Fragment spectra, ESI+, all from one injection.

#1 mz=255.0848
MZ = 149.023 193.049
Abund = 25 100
assignment = [C8H5O3+ (C4H10O3 lost)] [C10H9O4+ (C2H6O2 lost)]
-> Likely formula C12H14O6 ([M+H]+, ion C12H15O6+). Likely class: Benzene and substituted derivatives. Estimated probability 0.97. RT = 6.2 min.
Ranked candidates for C12H14O6 [M+H]+: Bis(2-Hydroxyethyl) terephthalate, O=C(OCCO)c1ccc(C(=O)OCCO)cc1: 9% | bis(2-hydroxyethyl) benzene-1,2-dicarboxylate, O=C(OCCO)c1ccccc1C(=O)OCCO: 9% | other: 82%

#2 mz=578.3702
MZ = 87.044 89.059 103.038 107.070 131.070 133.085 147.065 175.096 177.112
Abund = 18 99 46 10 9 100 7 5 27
assignment = [C4H7O2+] [C4H9O2+] [C4H7O3+] [C4H11O3+] [C6H11O3+] [C6H13O3+] [C6H11O4+] [C8H15O4+] [C8H17O4+]
-> Likely formula C25H52O13 ([M+NH4]+, ion C25H56NO13+). Likely class: Organooxygen compounds. Estimated probability 0.99. RT = 6.2 min.
Ranked candidates for C25H52O13 [M+NH4]+: COCCOCCOCCOCCOCCOCCOCCOCCOCCOCCOCCOCCO: 49% | CC(O)COCCOCCOCCOCCOCCOCCOCCOCCOCCOCCOCCO: 3% | other: 48%

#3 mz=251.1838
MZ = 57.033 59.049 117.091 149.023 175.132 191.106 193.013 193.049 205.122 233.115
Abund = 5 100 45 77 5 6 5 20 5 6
assignment = [C3H5O+ (C9H22O4 lost)] [C3H7O+ (C9H20O4 lost)] [C6H13O2+ (C6H14O3 lost)] - [C9H19O3+ (C3H8O2 lost)] - - - - -
-> Likely formula C12H26O5 ([M+H]+, ion C12H27O5+). Likely class: Organooxygen compounds. Estimated probability 0.95. RT = 6.3 min.
Ranked candidates for C12H26O5 [M+H]+: Tetrapropylene glycol, CC(O)COC(C)COC(C)COC(C)CO: 48% | CC(O)COCC(C)OC(C)COCC(C)O: 7% | CC(O)COC(C)COCC(C)OCC(C)O: 4% | 1-[2-[2-(2-hydroxypropoxy)propoxy]propoxy]propan-2-ol, CC(O)COCC(C)OCC(C)OCC(C)O: 4% | other: 37%

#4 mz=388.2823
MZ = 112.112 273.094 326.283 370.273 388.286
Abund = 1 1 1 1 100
assignment = [C7H14N+] - [C23H36N+ (CH2O3 lost)] [C24H36NO2+ (H2O lost)] [C24H38NO3+ precursor]
-> The ion is C24H38NO3+. Estimated probability 0.99. RT = 6.3 min

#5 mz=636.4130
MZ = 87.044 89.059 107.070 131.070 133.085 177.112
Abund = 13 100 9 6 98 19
assignment = [C4H7O2+] [C4H9O2+] [C4H11O3+] [C6H11O3+] [C6H13O3+] [C8H17O4+]
-> Likely formula C28H58O14 ([M+NH4]+, ion C28H62NO14+). Likely class: Organooxygen compounds. Estimated probability 0.94. RT = 6.4 min.
Ranked candidates for C28H58O14 [M+NH4]+: CCOCCOCCOCCOCCOCCOCCOCCOCCOCCOCCOCCOCCOCCO: 19% | OCCOCCOCCOCCOCCOCCOCCCCOCCOCCOCCOCCOCCOCCO (in silico): 13% | other: 68%

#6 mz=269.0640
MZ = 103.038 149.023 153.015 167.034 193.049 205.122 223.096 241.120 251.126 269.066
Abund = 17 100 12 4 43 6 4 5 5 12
assignment = [C4H7O3+ (C8H6O4 lost)] [C8H5O3+ (C4H8O4 lost)] - [C8H7O4+ (C4H6O3 lost)] [C10H9O4+ (C2H4O3 lost)] - - - - [C12H13O7+ precursor]
-> Likely formula C12H12O7 ([M+H]+, ion C12H13O7+). Estimated probability 0.92. RT = 6.4 min

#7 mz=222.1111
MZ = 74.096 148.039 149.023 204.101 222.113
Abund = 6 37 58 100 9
assignment = [C4H12N+ (C8H4O3 lost)] [C8H6NO2+ (C4H10O lost)] [C8H5O3+ (C4H11N lost)] [C12H14NO2+ (H2O lost)] [C12H16NO3+ precursor]
-> Likely formula C12H15NO3 ([M+H]+, ion C12H16NO3+). Likely class: Benzene and substituted derivatives. Estimated probability 1.00. RT = 6.5 min.
Ranked candidates for C12H15NO3 [M+H]+: 2-(butylcarbamoyl)benzoic acid, CCCCNC(=O)c1ccccc1C(=O)O: 12% | 2-(2-methylpropylcarbamoyl)benzoic acid, CC(C)CNC(=O)c1ccccc1C(=O)O: 9% | other: 79%

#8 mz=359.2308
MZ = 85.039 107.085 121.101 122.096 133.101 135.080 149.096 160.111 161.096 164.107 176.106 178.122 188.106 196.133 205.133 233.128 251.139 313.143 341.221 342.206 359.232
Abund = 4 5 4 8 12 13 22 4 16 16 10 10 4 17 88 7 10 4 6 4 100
assignment = [C3H5N2O+] [C8H11+] [C9H13+] [C8H12N+] [C10H13+] [C9H11O+] [C10H13O+] [C11H14N+ (C10H17NO3 lost)] [C11H13O+ (C10H18N2O2 lost)] [C10H14NO+ (C11H17NO2 lost)] [C11H14NO+ (C10H17NO2 lost)] [C11H16NO+ (C10H15NO2 lost)] [C12H14NO+ (C9H17NO2 lost)] [C11H18NO2+ (C10H13NO lost)] [C12H17N2O+ (C9H14O2 lost)] [C13H17N2O2+ (C8H14O lost)] [C13H19N2O3+ (C8H12 lost)] - [C21H29N2O2+ (H2O lost)] [C21H28NO3+ (NH3 lost)] [C21H31N2O3+ precursor]
-> The ion is C21H31N2O3+. Estimated probability 0.93. RT = 6.6 min

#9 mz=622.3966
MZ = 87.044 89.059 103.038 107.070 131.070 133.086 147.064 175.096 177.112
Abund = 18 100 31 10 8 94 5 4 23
assignment = [C4H7O2+] [C4H9O2+] [C4H7O3+] [C4H11O3+] [C6H11O3+] [C6H13O3+] [C6H11O4+] [C8H15O4+] [C8H17O4+]
-> Likely formula C27H56O14 ([M+NH4]+, ion C27H60NO14+). Likely class: Organooxygen compounds. Estimated probability 0.93. RT = 6.6 min.
Ranked candidates for C27H56O14 [M+NH4]+: COCCOCCOCCOCCOCCOCCOCCOCCOCCOCCOCCOCCOCCO: 30% | CC(O)COCCOCCOCCOCCOCCOCCOCCOCCOCCOCCOCCOCCO (in silico): 4% | other: 66%

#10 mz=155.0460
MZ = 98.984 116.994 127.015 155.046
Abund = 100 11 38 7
assignment = [H4O4P+ (C4H8 lost)] - [C2H8O4P+ (C2H4 lost)] [C4H12O4P+ precursor]
-> The ion is C4H12O4P+. Likely class: Organic phosphoric acids and derivatives. May be an in-source fragment. Estimated probability 1.00. RT = 6.9 min

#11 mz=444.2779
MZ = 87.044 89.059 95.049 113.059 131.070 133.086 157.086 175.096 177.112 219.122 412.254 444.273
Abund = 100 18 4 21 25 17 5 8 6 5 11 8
assignment = [C4H7O2+] [C4H9O2+] [C6H7O+] [C6H9O2+] [C6H11O3+] [C6H13O3+] [C8H13O3+] [C8H15O4+] [C8H17O4+] [C10H19O5+] [C18H38NO9+ (CH4O lost)] -
-> Likely formula C19H38O10 ([M+NH4]+, ion C19H42NO10+). Likely class: Organooxygen compounds. Estimated probability 0.91. RT = 6.9 min

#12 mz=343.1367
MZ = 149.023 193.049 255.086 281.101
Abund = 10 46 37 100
assignment = [C8H5O3+ (C8H18O5 lost)] [C10H9O4+ (C6H14O4 lost)] [C12H15O6+ (C4H8O2 lost)] [C14H17O6+ (C2H6O2 lost)]
-> Likely formula C16H22O8 ([M+H]+, ion C16H23O8+). Likely class: Benzene and substituted derivatives. Estimated probability 1.00. RT = 7.2 min.
Ranked candidates for C16H22O8 [M+H]+: bis[2-(2-hydroxyethoxy)ethyl] benzene-1,3-dicarboxylate, O=C(OCCOCCO)c1cccc(C(=O)OCCOCCO)c1: 11% | bis[2-(2-hydroxyethoxy)ethyl] benzene-1,4-dicarboxylate, O=C(OCCOCCO)c1ccc(C(=O)OCCOCCO)cc1: 10% | other: 79%

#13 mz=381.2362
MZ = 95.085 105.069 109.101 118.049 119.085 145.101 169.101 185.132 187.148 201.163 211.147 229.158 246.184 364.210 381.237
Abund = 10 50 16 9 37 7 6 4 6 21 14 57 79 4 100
assignment = [C7H11+] [C8H9+] [C8H13+] [C4H8NO3+] [C9H11+] [C11H13+] [C13H13+] [C14H17+ (C6H16N2O5 lost)] [C14H19+ (C6H14N2O5 lost)] [C15H21+ (C5H12N2O5 lost)] - [C16H21O+ (C4H12N2O4 lost)] [C16H24NO+ (C4H9NO4 lost)] [C20H30NO5+ (NH3 lost)] [C20H33N2O5+ precursor]
-> Level 4: C20H32N2O5 | [M+H]+. RT = 7.3 min

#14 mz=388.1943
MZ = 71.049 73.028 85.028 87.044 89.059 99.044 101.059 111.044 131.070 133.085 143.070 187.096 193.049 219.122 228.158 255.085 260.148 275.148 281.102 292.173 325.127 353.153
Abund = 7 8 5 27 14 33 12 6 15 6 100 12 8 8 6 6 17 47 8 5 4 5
assignment = [C4H7O+] [C3H5O2+] [C4H5O2+] [C4H7O2+] [C4H9O2+] [C5H7O2+] [C5H9O2+] [C6H7O2+] [C6H11O3+] [C6H13O3+] [C7H11O3+] [C9H15O4+] [C10H9O4+ (C8H21NO4 lost)] [C10H19O5+ (C8H11NO3 lost)] [C12H22NO3+ (C6H8O5 lost)] [C12H15O6+ (C6H15NO2 lost)] [C12H22NO5+ (C6H8O3 lost)] [C13H23O6+ (C5H7NO2 lost)] - - [C16H21O7+ (C2H9NO lost)] -
-> Likely formula C18H26O8 ([M+NH4]+, ion C18H30NO8+). Estimated probability 0.82. RT = 7.4 min

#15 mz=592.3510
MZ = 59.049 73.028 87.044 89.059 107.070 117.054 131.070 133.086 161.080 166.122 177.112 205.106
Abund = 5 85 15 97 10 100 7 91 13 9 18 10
assignment = [C3H7O+] [C3H5O2+] [C4H7O2+] [C4H9O2+] [C4H11O3+] [C5H9O3+] [C6H11O3+] [C6H13O3+] [C7H13O4+] [C10H16NO+] [C8H17O4+] [C9H17O5+]
-> Likely formula C25H50O14 ([M+NH4]+, ion C25H54NO14+). Likely class: Carboxylic acids and derivatives. Estimated probability 0.96. RT = 7.4 min.
Ranked candidates for C25H50O14 [M+NH4]+: O=COCCOCCOCCOCCOCCOCCOCCOCCOCCOCCOCCOCCO (in silico): 19% | COC(=O)COCCOCCOCCOCCOCCOCCOCCOCCOCCOCCOCCO: 5% | O=C(O)CCOCCOCCOCCOCCOCCOCCOCCOCCOCCOCCOCCO: 4% | other: 72%

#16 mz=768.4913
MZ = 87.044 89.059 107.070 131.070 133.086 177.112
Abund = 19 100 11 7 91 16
assignment = [C4H7O2+] [C4H9O2+] [C4H11O3+] [C6H11O3+] [C6H13O3+] [C8H17O4+]
-> Likely formula C34H70O17 ([M+NH4]+, ion C34H74NO17+). Likely class: Organooxygen compounds. Estimated probability 0.90. RT = 7.5 min.
Ranked candidates for C34H70O17 [M+NH4]+: CCC(CO)(COCCOCCOCCOCCOCCOCCOCCO)COCCOCCOCCOCCOCCOCCOCCO (in silico): 7% | CCC(COCCOCCOCCOCCO)(COCCOCCOCCOCCOCCO)COCCOCCOCCOCCOCCO (in silico): 4% | other: 89%

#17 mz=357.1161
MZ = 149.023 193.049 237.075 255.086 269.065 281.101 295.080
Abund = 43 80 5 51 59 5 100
assignment = [C8H5O3+] [C10H9O4+ (C6H12O5 lost)] [C12H13O5+ (C4H8O4 lost)] [C12H15O6+ (C4H6O3 lost)] [C12H13O7+ (C4H8O2 lost)] [C14H17O6+ (C2H4O3 lost)] [C14H15O7+ (C2H6O2 lost)]
-> Likely formula C16H20O9 ([M+H]+, ion C16H21O9+). Likely class: Benzene and substituted derivatives. Estimated probability 0.98. RT = 7.6 min

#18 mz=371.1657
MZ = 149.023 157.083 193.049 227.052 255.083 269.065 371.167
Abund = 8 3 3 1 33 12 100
assignment = [C8H5O3+] [C6H14NaO3+] [C10H9O4+ (C6H19NaO4 lost)] [C8H12NaO6+ (C8H16O2 lost)] [C10H16NaO6+ (C6H12O2 lost)] - [C16H28NaO8+ precursor]
-> Likely formula C16H28O8 ([M+Na]+, ion C16H28NaO8+). Estimated probability 1.00. RT = 7.8 min.
Ranked candidates for C16H28O8 [M+Na]+: bis[2-(2-ethoxyethoxy)ethyl] (E)-but-2-enedioate, CCOCCOCCOC(=O)C=CC(=O)OCCOCCOCC: 11% | bis(2,2-diethoxyethyl) (Z)-but-2-enedioate, CCOC(COC(=O)C=CC(=O)OCC(OCC)OCC)OCC: 8% | CCC(CO)(CO)COC(=O)C=CC(=O)OCC(CC)(CO)CO (in silico): 6% | bis[3-(3-hydroxypropoxy)propyl] (E)-but-2-enedioate, O=C(C=CC(=O)OCCCOCCCO)OCCCOCCCO: 5% | bis(1,3-dimethoxy-2-methylpropan-2-yl) (Z)-but-2-enedioate, COCC(C)(COC)OC(=O)C=CC(=O)OC(C)(COC)COC: 3% | other: 67%

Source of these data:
Source given for the study: environmental samples
MS platform: LTQ Orbitrap Elite
Preparation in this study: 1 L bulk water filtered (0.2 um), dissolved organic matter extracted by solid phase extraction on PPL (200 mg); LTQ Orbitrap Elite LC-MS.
Extract: solid phase extraction, PPL 200 mg
Material: bulk seawater dissolved organic matter
Data set: IIN - SeaScape2019 Bloom1+2 Bulk Water Community Metabolome (DOM)
MassIVE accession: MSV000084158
